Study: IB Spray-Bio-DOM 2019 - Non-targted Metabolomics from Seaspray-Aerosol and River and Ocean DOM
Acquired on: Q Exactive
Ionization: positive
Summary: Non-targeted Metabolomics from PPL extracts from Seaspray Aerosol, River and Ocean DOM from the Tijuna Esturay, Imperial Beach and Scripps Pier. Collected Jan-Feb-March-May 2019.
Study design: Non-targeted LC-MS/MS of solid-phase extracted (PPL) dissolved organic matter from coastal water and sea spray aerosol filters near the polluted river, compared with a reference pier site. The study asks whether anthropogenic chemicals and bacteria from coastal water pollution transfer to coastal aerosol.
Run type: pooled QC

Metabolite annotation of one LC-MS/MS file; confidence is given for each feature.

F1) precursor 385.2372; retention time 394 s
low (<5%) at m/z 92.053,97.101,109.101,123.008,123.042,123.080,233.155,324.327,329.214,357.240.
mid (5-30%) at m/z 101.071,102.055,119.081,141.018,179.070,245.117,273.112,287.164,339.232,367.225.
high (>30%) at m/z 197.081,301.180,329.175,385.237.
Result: Composition C24H33O4+; not identified further. Confidence 0.95.
Peak assignments: 97.101 C7H13+ | 123.080 C8H11O+ | 141.018 C6H5O4+ | 179.070 C10H11O3+ | 197.081 C10H13O4+ | 245.117 C15H17O3+ | 273.112 C16H17O4+ | 287.164 C18H23O3+ loss of C6H10O | 301.180 C19H25O3+ loss of C5H8O | 329.175 C20H25O4+ loss of C4H8 | 339.232 C23H31O2+ loss of CH2O2 | 385.237 precursor

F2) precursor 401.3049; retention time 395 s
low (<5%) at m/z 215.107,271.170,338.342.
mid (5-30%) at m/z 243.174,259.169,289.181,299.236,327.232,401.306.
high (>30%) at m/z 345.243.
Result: Composition C26H41O3+; not identified further. Confidence 0.99.
Peak assignments: 215.107 C14H15O2+ | 243.174 C17H23O+ | 259.169 C17H23O2+ | 271.170 C18H23O2+ | 289.181 C18H25O3+ | 299.236 C21H31O+ | 327.232 C22H31O2+ loss of C4H10O | 345.243 C22H33O3+ loss of C4H8 | 401.306 precursor

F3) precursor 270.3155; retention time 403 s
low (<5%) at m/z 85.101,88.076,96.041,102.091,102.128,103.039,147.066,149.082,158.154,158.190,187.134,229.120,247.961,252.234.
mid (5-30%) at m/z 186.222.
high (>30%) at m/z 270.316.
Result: Composition C18H40N+; not identified further. Likely class: Organonitrogen compounds. Confidence 0.96.
Peak assignments: 85.101 C6H13+ | 102.128 C6H16N+ | 158.190 C10H24N+ | 186.222 C12H28N+ loss of C6H12 | 270.316 precursor

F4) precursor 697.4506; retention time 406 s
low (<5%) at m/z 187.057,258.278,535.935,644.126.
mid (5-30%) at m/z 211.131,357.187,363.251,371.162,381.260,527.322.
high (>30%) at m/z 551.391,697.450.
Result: Ion C36H66NaO11+, likely [M+Na]+ of C36H66O11; structure open. Another ion of the same compound would help confirm this. Confidence 0.93.
Peak assignments: 187.057 C6H12NaO5+ | 211.131 C10H20NaO3+ | 357.187 C16H30NaO7+ | 363.251 C20H36NaO4+ | 381.260 C20H38NaO5+ | 527.322 C28H47O9+ | 551.391 C30H56NaO7+ | 697.450 precursor

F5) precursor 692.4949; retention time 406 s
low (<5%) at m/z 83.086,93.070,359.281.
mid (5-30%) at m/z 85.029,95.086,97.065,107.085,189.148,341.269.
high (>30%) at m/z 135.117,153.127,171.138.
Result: Ion C36H70NO11+, likely [M+NH4]+ of C36H66O11; structure open. Confidence 0.99.
Peak assignments: 85.029 C4H5O2+ | 93.070 C7H9+ | 95.086 C7H11+ | 97.065 C6H9O+ | 107.085 C8H11+ | 135.117 C10H15+ | 153.127 C10H17O+ | 171.138 C10H19O2+ | 189.148 C10H21O3+ | 341.269 C20H37O4+
Chance of each structure for C36H66O11 [M+NH4]+: CCCCCCCC(CC(=O)O)OC(=O)CC(CCCCCCC)OC(=O)CC(CCCCCCC)OC1OC(C)C(O)C(O)C1O (in silico) 15% | other 85%

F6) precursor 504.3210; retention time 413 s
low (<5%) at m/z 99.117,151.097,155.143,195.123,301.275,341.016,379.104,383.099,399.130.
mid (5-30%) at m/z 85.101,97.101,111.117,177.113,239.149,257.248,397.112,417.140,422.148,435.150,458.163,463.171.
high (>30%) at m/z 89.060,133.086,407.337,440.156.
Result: Ion C22H50NO9S+, likely [M+NH4]+ of C22H46O9S; structure open. Likely class: Organic sulfuric acids and derivatives. Confidence 0.97.
Peak assignments: 85.101 C6H13+ | 89.060 C4H9O2+ | 97.101 C7H13+ | 111.117 C8H15+ | 133.086 C6H13O3+ | 151.097 C6H15O4+ | 155.143 C10H19O+ | 177.113 C8H17O4+ | 239.149 C10H23O6+ | 257.248 C16H33O2+ | 407.337 C22H47O6+ loss of H3NO3S
Chance of each structure for C22H46O9S [M+NH4]+: C12-alkyl-5-ethoxy-sulfate, CCCCCCCCCCCCOCCOCCOCCOCCOCCOS(=O)(=O)O 27% | other 73%
